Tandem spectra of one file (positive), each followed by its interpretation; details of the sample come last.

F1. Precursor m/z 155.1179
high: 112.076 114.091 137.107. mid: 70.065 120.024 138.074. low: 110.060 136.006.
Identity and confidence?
Composition C8H15N2O+; not identified further. tR 1282 s.

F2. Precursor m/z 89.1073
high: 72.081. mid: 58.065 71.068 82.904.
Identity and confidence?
Fragments: 72.081 C4H10N+, 58.065 C3H8N+. C4H13N2+; most likely C4H12N2 as [M+H]+. No structure assigned. Likely class: Organonitrogen compounds. tR 1251 s.
Candidates for C4H12N2 [M+H]+, with the chance of each: 0.13 Putrescine, NCCCCN | 0.08 3-aminopropyl(methanidyl)azanium, [CH2-][NH2+]CCCN | 0.06 1,1-Dimethylethylenediamine, CN(C)CCN | 0.03 N-Methylpropandiamin, CCC(N)NC | 0.70 something else

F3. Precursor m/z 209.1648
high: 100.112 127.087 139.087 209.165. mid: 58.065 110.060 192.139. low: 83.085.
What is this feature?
C12H21N2O+; most likely C12H20N2O as [M+H]+. No structure assigned. tR 1144 s.

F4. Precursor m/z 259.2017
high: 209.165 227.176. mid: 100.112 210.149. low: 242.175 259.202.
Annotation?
C13H27N2O3+; most likely C13H26N2O3 as [M+H]+. No structure assigned. Likely class: Fatty Acyls. tR 1893 s.
Candidates for C13H26N2O3 [M+H]+, with the chance of each: 0.47 methyl 6-(6-aminohexylamino)-6-oxohexanoate, COC(=O)CCCCC(=O)NCCCCCCN | 0.09 7-(6-aminohexylamino)-7-oxoheptanoic acid, NCCCCCCNC(=O)CCCCCC(=O)O | 0.44 something else

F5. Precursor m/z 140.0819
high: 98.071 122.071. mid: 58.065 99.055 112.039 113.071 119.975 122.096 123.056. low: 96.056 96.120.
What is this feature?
C6H10N3O+; most likely C6H9N3O as [M+H]+. No structure assigned. Likely class: Organonitrogen compounds. tR 2470 s.

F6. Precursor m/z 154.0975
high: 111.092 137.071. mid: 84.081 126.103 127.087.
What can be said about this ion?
Composition C7H12N3O+; not identified further. tR 1308 s.

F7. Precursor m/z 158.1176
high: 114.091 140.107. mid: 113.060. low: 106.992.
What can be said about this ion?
C8H16NO2+; most likely C8H15NO2 as [M+H]+. No structure assigned. tR 1353 s.

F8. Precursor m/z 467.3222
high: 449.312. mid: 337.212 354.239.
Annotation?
Composition C24H43N4O5+; not identified further. tR 2665 s.

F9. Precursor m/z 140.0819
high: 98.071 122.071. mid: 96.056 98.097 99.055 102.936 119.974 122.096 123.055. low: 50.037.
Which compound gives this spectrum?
Main product ions: 123.055 C6H7N2O+, 122.071 C6H8N3+, 99.055 C4H7N2O+, 98.071 C4H8N3+. C6H10N3O+; most likely C6H9N3O as [M+H]+. No structure assigned. Likely class: Organonitrogen compounds. tR 2356 s.
Candidates for C6H9N3O [M+H]+, with the chance of each: 0.06 N-(1-methylpyrazol-4-yl)acetamide, CC(=O)Nc1cnn(C)c1 | 0.06 N-(2-methyl-1H-imidazol-5-yl)acetamide, CC(=O)Nc1cnc(C)[nH]1 | 0.88 something else

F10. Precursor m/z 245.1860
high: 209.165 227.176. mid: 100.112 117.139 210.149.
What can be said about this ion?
C12H25N2O3+; most likely C12H24N2O3 as [M+H]+. No structure assigned. tR 1254 s.
Candidates for C12H24N2O3 [M+H]+, with the chance of each: 0.14 6-(6-aminohexylamino)-6-oxohexanoic acid, NCCCCCCNC(=O)CCCCC(=O)O (in silico) | 0.86 something else

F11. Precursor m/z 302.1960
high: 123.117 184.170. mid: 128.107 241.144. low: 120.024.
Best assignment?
C15H28NO5+; most likely C15H27NO5 as [M+H]+. No structure assigned. Likely class: Fatty Acyls. tR 1329 s.
Candidates for C15H27NO5 [M+H]+, with the chance of each: 0.15 CC1(C)CC(OC(=O)CCC(=O)O)CC(C)(C)N1CCO | 0.08 CC1(C)CC(O)CC(C)(C)N1CCOC(=O)CCC(=O)O | 0.04 CCON1C(C)(C)CC(OC(=O)CCC(=O)O)CC1(C)C | 0.04 CC(O)N1C(C)(C)CC(OC(=O)CCC(=O)O)CC1(C)C | 0.69 something else

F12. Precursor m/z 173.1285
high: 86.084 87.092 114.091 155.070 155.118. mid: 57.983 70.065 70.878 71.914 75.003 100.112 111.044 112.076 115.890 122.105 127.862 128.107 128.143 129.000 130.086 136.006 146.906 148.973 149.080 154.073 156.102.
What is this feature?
C8H17N2O2+; most likely C8H16N2O2 as [M+H]+. No structure assigned. tR 2464 s.

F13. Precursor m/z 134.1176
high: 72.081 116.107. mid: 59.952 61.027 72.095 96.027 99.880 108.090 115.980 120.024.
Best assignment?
Composition C6H16NO2+; not identified further. Another ion of the same compound would help confirm this. tR 1368 s.

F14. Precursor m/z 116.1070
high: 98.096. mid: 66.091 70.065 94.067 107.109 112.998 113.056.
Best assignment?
Composition C6H14NO+; not identified further. tR 2086 s.

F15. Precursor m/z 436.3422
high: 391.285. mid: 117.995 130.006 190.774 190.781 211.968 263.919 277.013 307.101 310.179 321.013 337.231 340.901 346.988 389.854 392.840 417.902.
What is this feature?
No confident match or formula. tR 2173 s.

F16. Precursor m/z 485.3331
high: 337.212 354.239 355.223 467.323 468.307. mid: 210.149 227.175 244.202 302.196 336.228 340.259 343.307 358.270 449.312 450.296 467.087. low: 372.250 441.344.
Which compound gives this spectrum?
C24H45N4O6+; most likely C24H44N4O6 as [M+H]+. No structure assigned. tR 2414 s.

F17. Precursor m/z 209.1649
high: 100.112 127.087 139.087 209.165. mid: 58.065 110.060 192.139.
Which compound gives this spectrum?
C12H21N2O+; most likely C12H20N2O as [M+H]+. No structure assigned. tR 1178 s.

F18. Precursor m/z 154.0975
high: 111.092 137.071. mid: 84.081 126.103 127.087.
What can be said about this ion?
Composition C7H12N3O+; not identified further. tR 1342 s.

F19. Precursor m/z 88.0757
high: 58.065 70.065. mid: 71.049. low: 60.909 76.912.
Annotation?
C4H10NO+; most likely C4H9NO as [M+H]+. No structure assigned. tR 1171 s.
Candidates for C4H9NO [M+H]+, with the chance of each: 0.09 1-ethylaziridin-2-ol, CCN1CC1O | 0.06 3-aminobut-3-en-2-ol, C=C(N)C(C)O | 0.05 2-(methylamino)prop-2-en-1-ol, C=C(CO)NC | 0.80 something else

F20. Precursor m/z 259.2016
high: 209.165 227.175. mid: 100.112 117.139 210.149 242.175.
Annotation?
Peaks explained: 242.175 C13H24NO3+, 227.175 C12H23N2O2+, 210.149 C12H20NO2+, 209.165 C12H21N2O+, 117.139 C6H17N2+, 100.112 C6H14N+. C13H27N2O3+; most likely C13H26N2O3 as [M+H]+. No structure assigned. Likely class: Fatty Acyls. tR 1860 s.
Candidates for C13H26N2O3 [M+H]+, with the chance of each: 0.47 methyl 6-(6-aminohexylamino)-6-oxohexanoate, COC(=O)CCCCC(=O)NCCCCCCN | 0.09 7-(6-aminohexylamino)-7-oxoheptanoic acid, NCCCCCCNC(=O)CCCCCC(=O)O | 0.44 something else

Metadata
Source given for the study: environmental samples
Instrument: LTQ Orbitrap Velos Pro
Time: day 21
Health: hydraulic fracturing unimpacted
Material: stream water
Microcosm type: biotic
Treatment: DBNPA biocide
Setting: West Elk stream
Project: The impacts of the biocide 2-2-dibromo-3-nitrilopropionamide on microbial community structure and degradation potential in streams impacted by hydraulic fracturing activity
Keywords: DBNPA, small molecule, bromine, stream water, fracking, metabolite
